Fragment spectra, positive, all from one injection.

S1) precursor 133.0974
strong (>30%): 90.0550 [C3H8NO2+ (loss of C2H5N)]
medium (5-30%): 70.0655 [C4H8N+ (loss of CH5NO2)] 91.0584
weak (<5%): 87.0554 [C3H7N2O+ (loss of C2H6O)] 116.0708
-> C5H13N2O2+; most likely C5H12N2O2 as [M+H]+. No structure assigned. (p = 0.82). RT = 0.2 min.
Ranked candidates for C5H12N2O2 [M+H]+: 2-(1-aminoethylamino)propanoic acid, CC(N)NC(C)C(=O)O 0.46; other 0.54

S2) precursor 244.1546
strong (>30%): 85.0286 [C4H5O2+] 244.1548 [C12H22NO4+ precursor]
medium (5-30%): 60.0813 [C3H10N+] 64.0056 83.0494 [C5H7O+] 101.0599 [C5H9O2+] 113.9642 144.8613 165.8979 185.0814 [C9H13O4+ (loss of C3H9N)]
weak (<5%): 63.0227 149.1623
-> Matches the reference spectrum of CAR 5:1: C12H22NO4, ion [M]+. RT = 1.4 min

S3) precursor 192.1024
strong (>30%): 59.0496 [C3H7O+] 128.0195 192.1023 [C11H14NO2+ precursor]
medium (5-30%): 58.0656 [C3H8N+] 110.0089 119.0496 [C8H7O+ (loss of C3H7NO)] 129.0202 130.0171 133.0651 [C9H9O+ (loss of C2H5NO)] 135.0443 [C8H7O2+ (loss of C3H7N)]
weak (<5%): 68.9444 77.0190 82.0140 101.0253 107.9598 146.0301 151.0293 151.0353 158.1626
-> Ion formula C11H14NO2+; adduct and structure open. Another ion of the same compound would help confirm this. (p = 0.90). RT = 2.2 min

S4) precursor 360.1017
strong (>30%): 130.0656 [C9H8N+] 146.0604 [C9H8NO+] 226.0171 [C9H8NO4S+]
medium (5-30%): 91.8919 118.0654 [C8H8N+] 131.0687 227.0206
weak (<5%): 147.0640 228.0133 280.8759
-> C17H18N3O4S+ fits the precursor and fragments; [M+H]+ of C17H17N3O4S. Structure not assigned. RT = 4.1 min

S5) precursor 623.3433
strong (>30%): 255.2110 [C19H27+]
medium (5-30%): 80.9482 91.8905 91.8931 99.0443 [C5H7O2+] 135.1175 [C10H15+] 145.1017 [C11H13+] 147.1172 [C11H15+] 159.1172 [C12H15+] 256.2146 273.2219 [C19H29O+] 411.2895 [C27H39O3+]
weak (<5%): 81.0702 [C6H9+] 83.9672 105.0697 197.9298 200.9819 268.9855 274.2251 325.8906 420.4798 453.7366
-> C33H51O11+; most likely C33H50O11 as [M+H]+. No structure assigned. (p = 0.91). RT = 4.7 min.
Ranked candidates for C33H50O11 [M+H]+: CC1C2C(CC3C4CCC5CC(OC6OC(C(=O)O)C(O)C(O)C6O)CCC5(C)C4CCC32C)OC12CCC(C(=O)O)CO2 (in silico) 0.14; other 0.86

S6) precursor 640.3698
strong (>30%): 255.2110 [C19H27+] 273.2216 [C19H29O+]
medium (5-30%): 77.9597 78.0072 88.9116 92.8634 104.0020 127.9585 145.1019 [C11H13+] 147.1173 [C11H15+] 243.2097 256.2152 268.0423 327.7962 342.8812 366.0580 393.0846 396.7232 411.2908 [C27H39O3+] 441.9487 449.1936
weak (<5%): 57.9977
-> Ion formula C33H54NO11+; adduct and structure open. Another ion of the same compound would help confirm this. (p = 0.93). RT = 4.7 min

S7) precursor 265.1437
strong (>30%): 128.9539 149.0600 [C9H9O2+] 205.1227 [C13H17O2+ (loss of C2H4O2)] 233.1175 [C14H17O3+ (loss of CH4O)]
medium (5-30%): 80.9482 82.9452 91.8906 91.8931 121.0285 [C7H5O2+] 150.0633 206.1262 224.0921 232.9858 234.1205
weak (<5%): 56.9869 194.2510
-> C15H21O4+; most likely C15H20O4 as [M+H]+. No structure assigned. (p = 1.00). RT = 4.8 min.
Ranked candidates for C15H20O4 [M+H]+: methyl 6-(4-ethoxyphenyl)-6-oxohexanoate, CCOc1ccc(C(=O)CCCCC(=O)OC)cc1 0.07; CCOc1ccc(C(=O)CC(C)CC(=O)OC)cc1 (in silico) 0.04; other 0.89

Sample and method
Species: Homo sapiens
Acquired on: Q Exactive
This injection: material: serum
Project: U19 T1000 Serum Untargeted Metabolomics
